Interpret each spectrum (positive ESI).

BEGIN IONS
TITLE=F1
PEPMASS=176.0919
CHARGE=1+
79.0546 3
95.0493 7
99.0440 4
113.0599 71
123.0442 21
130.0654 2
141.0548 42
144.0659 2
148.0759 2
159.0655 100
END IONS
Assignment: Likely formula C7H10O4 ([M+NH4]+, ion C7H14NO4+). Confidence 0.92. Elutes at 114 s.
Peaks:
- 95.0493: C6H7O+ (loss of CH7NO3)
- 113.0599: C6H9O2+ (loss of CH5NO2)
- 123.0442: C7H7O2+ (loss of 2 H2O + NH3)
- 141.0548: C7H9O3+ (loss of H2O + NH3)
- 159.0655: C7H11O4+ (loss of NH3)

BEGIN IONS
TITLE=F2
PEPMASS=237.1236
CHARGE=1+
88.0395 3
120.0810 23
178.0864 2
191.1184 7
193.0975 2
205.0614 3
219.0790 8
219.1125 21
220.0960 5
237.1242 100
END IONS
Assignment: Ion formula C12H17N2O3+; adduct and structure open. Confidence 0.99. Elutes at 115 s.
Peaks:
- 88.0395: C3H6NO2+
- 120.0810: C8H10N+
- 178.0864: C10H12NO2+ (loss of C2H5NO)
- 191.1184: C11H15N2O+ (loss of CH2O2)
- 193.0975: C10H13N2O2+ (loss of C2H4O)
- 219.1125: C12H15N2O2+ (loss of H2O)
- 237.1242: C12H17N2O3+ (precursor)

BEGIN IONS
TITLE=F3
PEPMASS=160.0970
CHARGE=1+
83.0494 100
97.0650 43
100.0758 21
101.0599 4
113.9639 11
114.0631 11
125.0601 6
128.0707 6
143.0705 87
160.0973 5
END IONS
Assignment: Level 3: related to the [M+H]+ ion of 3-Amino-2,2-dimethylpropanoic acid, CC(C)(CN)C(=O)O, with +C2H2O (+42.0106 Da). 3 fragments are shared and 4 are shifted. Ion C7H14NO3+, neutral C7H13NO3. The scaffold is a hypothesis. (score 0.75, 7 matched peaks). Elutes at 116 s.
Peaks:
- 83.0494: C5H7O+ (loss of C2H7NO2)
- 97.0650: C6H9O+ (loss of CH5NO2)
- 100.0758: C5H10NO+ (loss of C2H4O2)
- 101.0599: C5H9O2+ (loss of C2H5NO)
- 125.0601: C7H9O2+ (loss of H2O + NH3)
- 143.0705: C7H11O3+ (loss of NH3)
- 160.0973: C7H14NO3+ (precursor)

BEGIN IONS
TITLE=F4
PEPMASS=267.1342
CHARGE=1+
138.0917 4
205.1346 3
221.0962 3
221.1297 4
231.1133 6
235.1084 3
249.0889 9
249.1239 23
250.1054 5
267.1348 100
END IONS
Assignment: Ion formula C13H19N2O4+; adduct and structure open. Confidence 0.95. Elutes at 119 s.
Peaks:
- 138.0917: C8H12NO+
- 205.1346: C12H17N2O+ (loss of CH2O3)
- 221.1297: C12H17N2O2+ (loss of CH2O2)
- 231.1133: C13H15N2O2+ (loss of 2 H2O)
- 235.1084: C12H15N2O3+ (loss of CH4O)
- 249.1239: C13H17N2O3+ (loss of H2O)
- 267.1348: C13H19N2O4+ (precursor)

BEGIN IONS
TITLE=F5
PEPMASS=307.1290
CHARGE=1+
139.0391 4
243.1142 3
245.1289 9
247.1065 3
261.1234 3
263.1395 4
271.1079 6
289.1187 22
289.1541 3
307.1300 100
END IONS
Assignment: Ion formula C15H19N2O5+; adduct and structure open. Confidence 1.00. Elutes at 120 s.
Peaks:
- 139.0391: C7H7O3+
- 245.1289: C14H17N2O2+ (loss of CH2O3)
- 261.1234: C14H17N2O3+ (loss of CH2O2)
- 263.1395: C14H19N2O3+ (loss of CO2)
- 271.1079: C15H15N2O3+ (loss of 2 H2O)
- 289.1187: C15H17N2O4+ (loss of H2O)
- 307.1300: C15H19N2O5+ (precursor)

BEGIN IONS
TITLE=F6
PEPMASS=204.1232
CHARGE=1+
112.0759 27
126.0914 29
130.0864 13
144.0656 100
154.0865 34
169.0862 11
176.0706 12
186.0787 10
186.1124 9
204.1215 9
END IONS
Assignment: Ion formula C9H18NO4+; adduct and structure open. Confidence 1.00. Elutes at 121 s.
Peaks:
- 112.0759: C6H10NO+ (loss of C3H8O3)
- 126.0914: C7H12NO+ (loss of C2H6O3)
- 130.0864: C6H12NO2+ (loss of C3H6O2)
- 144.0656: C6H10NO3+ (loss of C3H8O)
- 154.0865: C8H12NO2+ (loss of CH6O2)
- 169.0862: C9H13O3+ (loss of H2O + NH3)
- 186.1124: C9H16NO3+ (loss of H2O)
- 204.1215: C9H18NO4+ (precursor)

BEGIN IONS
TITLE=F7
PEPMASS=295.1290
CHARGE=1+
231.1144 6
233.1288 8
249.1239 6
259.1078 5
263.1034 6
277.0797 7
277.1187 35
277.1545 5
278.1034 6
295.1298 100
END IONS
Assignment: Ion formula C14H19N2O5+; adduct and structure open. Confidence 1.00. Elutes at 121 s.
Peaks:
- 233.1288: C13H17N2O2+ (loss of CH2O3)
- 249.1239: C13H17N2O3+ (loss of CH2O2)
- 259.1078: C14H15N2O3+ (loss of 2 H2O)
- 263.1034: C13H15N2O4+ (loss of CH4O)
- 277.1187: C14H17N2O4+ (loss of H2O)
- 278.1034: C14H16NO5+ (loss of NH3)
- 295.1298: C14H19N2O5+ (precursor)

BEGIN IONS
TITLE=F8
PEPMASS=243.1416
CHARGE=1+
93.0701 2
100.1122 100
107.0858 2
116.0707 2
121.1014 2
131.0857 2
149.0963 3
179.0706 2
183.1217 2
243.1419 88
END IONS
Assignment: Not annotated. Elutes at 125 s.

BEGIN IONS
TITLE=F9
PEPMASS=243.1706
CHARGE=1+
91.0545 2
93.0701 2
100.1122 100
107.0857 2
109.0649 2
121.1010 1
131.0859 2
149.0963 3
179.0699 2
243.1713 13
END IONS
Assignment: Likely formula C12H22N2O3 ([M+H]+, ion C12H23N2O3+). Class: Carboxylic acids and derivatives. Confidence 0.96. Elutes at 125 s.
Peaks:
- 100.1122: C6H14N+
- 243.1713: C12H23N2O3+ (precursor)

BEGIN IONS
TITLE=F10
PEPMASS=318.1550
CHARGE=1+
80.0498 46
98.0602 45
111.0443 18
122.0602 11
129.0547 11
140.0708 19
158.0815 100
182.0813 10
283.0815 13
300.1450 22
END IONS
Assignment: Ion formula C14H24NO7+; adduct and structure open. Confidence 0.98. Elutes at 126 s.
Peaks:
- 80.0498: C5H6N+
- 98.0602: C5H8NO+
- 111.0443: C6H7O2+
- 122.0602: C7H8NO+
- 129.0547: C6H9O3+
- 140.0708: C7H10NO2+
- 158.0815: C7H12NO3+
- 182.0813: C9H12NO3+
- 300.1450: C14H22NO6+ (loss of H2O)

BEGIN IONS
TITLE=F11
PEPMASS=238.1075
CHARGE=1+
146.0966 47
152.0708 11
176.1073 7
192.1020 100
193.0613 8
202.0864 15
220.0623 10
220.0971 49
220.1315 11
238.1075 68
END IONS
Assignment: Likely formula C12H15NO4 ([M+H]+, ion C12H16NO4+). Class: Carboxylic acids and derivatives. Confidence 0.96. Elutes at 131 s.
Peaks:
- 146.0966: C10H12N+ (loss of C2H4O4)
- 152.0708: C8H10NO2+ (loss of C4H6O2)
- 176.1073: C11H14NO+ (loss of CH2O3)
- 192.1020: C11H14NO2+ (loss of CH2O2)
- 202.0864: C12H12NO2+ (loss of 2 H2O)
- 220.0971: C12H14NO3+ (loss of H2O)
- 238.1075: C12H16NO4+ (precursor)

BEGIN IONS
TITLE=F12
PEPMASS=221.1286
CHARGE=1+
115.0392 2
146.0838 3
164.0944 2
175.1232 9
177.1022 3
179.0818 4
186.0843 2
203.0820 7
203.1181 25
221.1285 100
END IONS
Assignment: Ion formula C12H17N2O2+; adduct and structure open. Confidence 1.00. Elutes at 132 s.
Peaks:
- 146.0838: C9H10N2+•
- 175.1232: C11H15N2+ (loss of CH2O2)
- 177.1022: C10H13N2O+ (loss of C2H4O)
- 179.0818: C9H11N2O2+ (loss of C3H6)
- 203.1181: C12H15N2O+ (loss of H2O)
- 221.1285: C12H17N2O2+ (precursor)

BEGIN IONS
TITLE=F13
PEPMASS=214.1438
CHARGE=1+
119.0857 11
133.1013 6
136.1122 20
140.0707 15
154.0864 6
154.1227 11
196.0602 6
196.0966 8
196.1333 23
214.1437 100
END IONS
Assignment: Ion formula C11H20NO3+; adduct and structure open. Confidence 1.00. Elutes at 133 s.
Peaks:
- 119.0857: C9H11+ (loss of C2H9NO3)
- 133.1013: C10H13+ (loss of CH7NO3)
- 136.1122: C9H14N+ (loss of C2H6O3)
- 140.0707: C7H10NO2+ (loss of C4H10O)
- 154.0864: C8H12NO2+ (loss of C3H8O)
- 154.1227: C9H16NO+ (loss of C2H4O2)
- 196.1333: C11H18NO2+ (loss of H2O)
- 214.1437: C11H20NO3+ (precursor)

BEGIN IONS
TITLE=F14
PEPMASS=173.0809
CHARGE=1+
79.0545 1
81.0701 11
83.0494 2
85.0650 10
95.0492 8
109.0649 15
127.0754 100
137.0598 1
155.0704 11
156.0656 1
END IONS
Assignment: Likely formula C8H12O4 ([M+H]+, ion C8H13O4+). Confidence 0.85. Elutes at 133 s.
Peaks:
- 81.0701: C6H9+ (loss of C2H4O4)
- 85.0650: C5H9O+ (loss of C3H4O3)
- 95.0492: C6H7O+ (loss of C2H6O3)
- 109.0649: C7H9O+ (loss of CH2O2 + H2O)
- 127.0754: C7H11O2+ (loss of CH2O2)
- 155.0704: C8H11O3+ (loss of H2O)

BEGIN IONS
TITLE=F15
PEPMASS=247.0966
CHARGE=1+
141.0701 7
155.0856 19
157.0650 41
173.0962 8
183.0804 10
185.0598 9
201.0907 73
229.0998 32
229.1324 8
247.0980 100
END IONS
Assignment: Ion formula C14H15O4+; adduct and structure open. Confidence 1.00. Elutes at 135 s.
Peaks:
- 141.0701: C11H9+
- 155.0856: C12H11+ (loss of C2H4O4)
- 157.0650: C11H9O+ (loss of C3H6O3)
- 173.0962: C12H13O+ (loss of C2H2O3)
- 183.0804: C13H11O+ (loss of CH2O2 + H2O)
- 185.0598: C12H9O2+ (loss of C2H6O2)
- 201.0907: C13H13O2+ (loss of CH2O2)
- 247.0980: C14H15O4+ (precursor)

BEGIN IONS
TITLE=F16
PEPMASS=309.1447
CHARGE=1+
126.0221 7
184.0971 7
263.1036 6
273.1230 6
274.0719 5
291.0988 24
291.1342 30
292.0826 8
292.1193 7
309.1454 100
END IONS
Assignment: Ion formula C15H21N2O5+; adduct and structure open. Confidence 0.99. Elutes at 138 s.
Peaks:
- 184.0971: C9H14NO3+
- 263.1036: C13H15N2O4+ (loss of C2H6O)
- 273.1230: C15H17N2O3+ (loss of 2 H2O)
- 291.1342: C15H19N2O4+ (loss of H2O)
- 309.1454: C15H21N2O5+ (precursor)

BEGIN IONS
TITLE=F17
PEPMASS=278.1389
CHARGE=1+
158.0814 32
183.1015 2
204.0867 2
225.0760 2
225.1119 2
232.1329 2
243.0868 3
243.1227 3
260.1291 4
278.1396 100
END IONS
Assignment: Ion formula C15H20NO4+; adduct and structure open. Confidence 1.00. Elutes at 140 s.
Peaks:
- 158.0814: C7H12NO3+
- 183.1015: C10H15O3+ (loss of C5H5NO)
- 225.1119: C12H17O4+ (loss of C3H3N)
- 232.1329: C14H18NO2+ (loss of CH2O2)
- 260.1291: C15H18NO3+ (loss of H2O)
- 278.1396: C15H20NO4+ (precursor)

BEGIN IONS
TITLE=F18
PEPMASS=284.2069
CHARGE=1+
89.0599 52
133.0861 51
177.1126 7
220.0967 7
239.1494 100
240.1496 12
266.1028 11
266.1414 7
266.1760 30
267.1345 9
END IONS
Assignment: Likely formula C12H26O6 ([M+NH4]+, ion C12H30NO6+). Class: Organooxygen compounds. Confidence 0.90. Elutes at 140 s.
Peaks:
- 89.0599: C4H9O2+
- 133.0861: C6H13O3+
- 239.1494: C10H23O6+ (loss of C2H7N)
Chance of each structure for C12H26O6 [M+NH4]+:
- 3,6,9,12,15-Pentaoxaheptadecan-1-ol, CCOCCOCCOCCOCCOCCO 41%
- something else 59%

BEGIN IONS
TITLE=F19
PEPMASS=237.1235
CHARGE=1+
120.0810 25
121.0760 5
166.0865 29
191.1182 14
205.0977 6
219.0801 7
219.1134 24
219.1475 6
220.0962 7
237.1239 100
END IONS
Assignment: Ion formula C12H17N2O3+; adduct and structure open. Confidence 1.00. Elutes at 142 s.
Peaks:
- 120.0810: C8H10N+
- 121.0760: C7H9N2+
- 166.0865: C9H12NO2+ (loss of C3H5NO)
- 191.1182: C11H15N2O+ (loss of CH2O2)
- 205.0977: C11H13N2O2+ (loss of CH4O)
- 219.1134: C12H15N2O2+ (loss of H2O)
- 220.0962: C12H14NO3+ (loss of NH3)
- 237.1239: C12H17N2O3+ (precursor)

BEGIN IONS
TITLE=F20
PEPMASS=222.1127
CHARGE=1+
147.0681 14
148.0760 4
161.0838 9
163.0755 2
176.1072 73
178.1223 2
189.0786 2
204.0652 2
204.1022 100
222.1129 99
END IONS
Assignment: Likely formula C12H15NO3 ([M+H]+, ion C12H16NO3+). Confidence 0.92. Elutes at 145 s.
Peaks:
- 147.0681: C9H9NO+•
- 148.0760: C9H10NO+ (loss of C3H6O2)
- 176.1072: C11H14NO+ (loss of CH2O2)
- 204.1022: C12H14NO2+ (loss of H2O)
- 222.1129: C12H16NO3+ (precursor)

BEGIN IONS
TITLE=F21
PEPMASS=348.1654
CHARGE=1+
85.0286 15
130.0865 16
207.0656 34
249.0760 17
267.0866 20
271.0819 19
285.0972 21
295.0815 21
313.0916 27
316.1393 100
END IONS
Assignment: Ion formula C15H26NO8+; adduct and structure open. Confidence 0.94. Elutes at 147 s.
Peaks:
- 85.0286: C4H5O2+
- 249.0760: C13H13O5+ (loss of C2H13NO3)
- 267.0866: C13H15O6+ (loss of C2H11NO2)
- 271.0819: C12H15O7+ (loss of C3H11NO)
- 285.0972: C13H17O7+ (loss of C2H9NO)
- 316.1393: C14H22NO7+ (loss of CH4O)

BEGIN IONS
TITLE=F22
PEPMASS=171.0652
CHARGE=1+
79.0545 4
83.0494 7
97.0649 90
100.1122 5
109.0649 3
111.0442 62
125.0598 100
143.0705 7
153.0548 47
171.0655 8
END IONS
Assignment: Likely formula C8H10O4 ([M+H]+, ion C8H11O4+). Confidence 0.87. Elutes at 148 s.
Peaks:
- 83.0494: C5H7O+ (loss of C3H4O3)
- 97.0649: C6H9O+ (loss of C2H2O3)
- 111.0442: C6H7O2+ (loss of C2H4O2)
- 125.0598: C7H9O2+ (loss of CH2O2)
- 143.0705: C7H11O3+ (loss of CO)
- 153.0548: C8H9O3+ (loss of H2O)
- 171.0655: C8H11O4+ (precursor)

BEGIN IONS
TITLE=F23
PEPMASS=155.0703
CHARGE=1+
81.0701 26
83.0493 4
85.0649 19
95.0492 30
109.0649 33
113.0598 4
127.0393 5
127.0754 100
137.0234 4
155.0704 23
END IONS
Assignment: Ion formula C8H11O3+; adduct and structure open. Confidence 1.00. Elutes at 149 s.
Peaks:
- 81.0701: C6H9+ (loss of C2H2O3)
- 83.0493: C5H7O+ (loss of C3H4O2)
- 85.0649: C5H9O+ (loss of C3H2O2)
- 95.0492: C6H7O+ (loss of C2H4O2)
- 109.0649: C7H9O+ (loss of CH2O2)
- 127.0393: C6H7O3+ (loss of C2H4)
- 127.0754: C7H11O2+ (loss of CO)
- 155.0704: C8H11O3+ (precursor)

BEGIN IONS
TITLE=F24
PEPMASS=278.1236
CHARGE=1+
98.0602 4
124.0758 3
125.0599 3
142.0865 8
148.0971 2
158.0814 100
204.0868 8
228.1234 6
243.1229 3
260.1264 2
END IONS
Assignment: Likely formula C11H19NO7 ([M+H]+, ion C11H20NO7+). Confidence 0.95. Elutes at 149 s.
Peaks:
- 142.0865: C7H12NO2+
- 158.0814: C7H12NO3+
- 204.0868: C8H14NO5+ (loss of C3H6O2)

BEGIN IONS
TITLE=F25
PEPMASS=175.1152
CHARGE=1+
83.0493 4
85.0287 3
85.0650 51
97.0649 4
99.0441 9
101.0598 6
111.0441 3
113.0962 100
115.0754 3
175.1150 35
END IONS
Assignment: Ion formula C9H19OS+; adduct and structure open. Confidence 1.00. Elutes at 152 s.
Peaks:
- 85.0650: C5H9O+ (loss of C4H10S)
- 97.0649: C6H9O+ (loss of C3H10S)
- 113.0962: C7H13O+ (loss of C2H6S)
- 175.1150: C9H19OS+ (precursor)
Chance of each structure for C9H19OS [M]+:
- CCCCC(=O)CC[S+](C)C (in silico) 12%
- CC(C)CC(=O)CC[S+](C)C (in silico) 7%
- something else 81%

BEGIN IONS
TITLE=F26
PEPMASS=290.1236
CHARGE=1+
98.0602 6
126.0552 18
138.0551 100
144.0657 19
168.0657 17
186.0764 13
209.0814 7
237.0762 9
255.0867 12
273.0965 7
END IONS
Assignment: Ion formula C12H20NO7+; adduct and structure open. Class: Organooxygen compounds. Confidence 1.00. Elutes at 153 s.
Peaks:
- 98.0602: C5H8NO+
- 126.0552: C6H8NO2+
- 138.0551: C7H8NO2+
- 144.0657: C6H10NO3+
- 168.0657: C8H10NO3+
- 186.0764: C8H12NO4+
- 209.0814: C11H13O4+ (loss of CH7NO3)
- 237.0762: C12H13O5+ (loss of 2 H2O + NH3)
- 255.0867: C12H15O6+ (loss of H2O + NH3)
- 273.0965: C12H17O7+ (loss of NH3)

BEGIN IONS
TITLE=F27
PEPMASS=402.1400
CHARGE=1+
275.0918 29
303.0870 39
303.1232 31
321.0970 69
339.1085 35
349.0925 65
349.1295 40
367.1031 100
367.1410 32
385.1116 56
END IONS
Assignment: Likely formula C17H20O10 ([M+NH4]+, ion C17H24NO10+). Confidence 0.95. Elutes at 155 s.
Peaks:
- 275.0918: C15H15O5+
- 303.0870: C16H15O6+ (loss of CH9NO4)
- 321.0970: C16H17O7+ (loss of CH7NO3)
- 339.1085: C16H19O8+ (loss of CH5NO2)
- 349.0925: C17H17O8+ (loss of 2 H2O + NH3)
- 367.1031: C17H19O9+ (loss of H2O + NH3)

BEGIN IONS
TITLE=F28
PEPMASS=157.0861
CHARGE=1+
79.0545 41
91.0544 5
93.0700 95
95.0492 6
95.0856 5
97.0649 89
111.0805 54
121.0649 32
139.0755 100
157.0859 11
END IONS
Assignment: Ion formula C8H13O3+; adduct and structure open. Confidence 1.00. Elutes at 155 s.
Peaks:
- 79.0545: C6H7+ (loss of C2H6O3)
- 91.0544: C7H7+ (loss of CH6O3)
- 93.0700: C7H9+ (loss of CH2O2 + H2O)
- 95.0492: C6H7O+ (loss of C2H6O2)
- 95.0856: C7H11+ (loss of CH2O3)
- 97.0649: C6H9O+ (loss of C2H4O2)
- 111.0805: C7H11O+ (loss of CH2O2)
- 121.0649: C8H9O+ (loss of 2 H2O)
- 139.0755: C8H11O2+ (loss of H2O)
- 157.0859: C8H13O3+ (precursor)

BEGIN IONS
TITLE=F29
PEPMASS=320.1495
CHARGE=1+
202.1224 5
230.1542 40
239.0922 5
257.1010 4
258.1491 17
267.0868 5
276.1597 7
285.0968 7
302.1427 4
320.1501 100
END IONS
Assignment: Likely formula C17H21NO5 ([M+H]+, ion C17H22NO5+). Confidence 0.85. Elutes at 155 s.
Peaks:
- 202.1224: C13H16NO+
- 230.1542: C15H20NO+ (loss of C2H2O4)
- 239.0922: C12H15O5+ (loss of C5H7N)
- 258.1491: C16H20NO2+ (loss of CH2O3)
- 276.1597: C16H22NO3+ (loss of CO2)
- 320.1501: C17H22NO5+ (precursor)

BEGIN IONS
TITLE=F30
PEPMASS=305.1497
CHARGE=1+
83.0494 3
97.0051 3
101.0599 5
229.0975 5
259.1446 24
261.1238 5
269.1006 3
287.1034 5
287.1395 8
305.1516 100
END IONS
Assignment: Ion formula C16H21N2O4+; adduct and structure open. Confidence 1.00. Elutes at 155 s.
Peaks:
- 83.0494: C5H7O+
- 101.0599: C5H9O2+
- 229.0975: C13H13N2O2+ (loss of C3H8O2)
- 259.1446: C15H19N2O2+ (loss of CH2O2)
- 261.1238: C14H17N2O3+ (loss of C2H4O)
- 287.1395: C16H19N2O3+ (loss of H2O)
- 305.1516: C16H21N2O4+ (precursor)

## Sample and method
Source given for the study: Ocean Environmental Samples
Instrument: Q Exactive
Method: Q Exactive LC-MS
Title: 220420 PlumesBlooms EnvMetabOrbi
Keywords: Ocean
Repository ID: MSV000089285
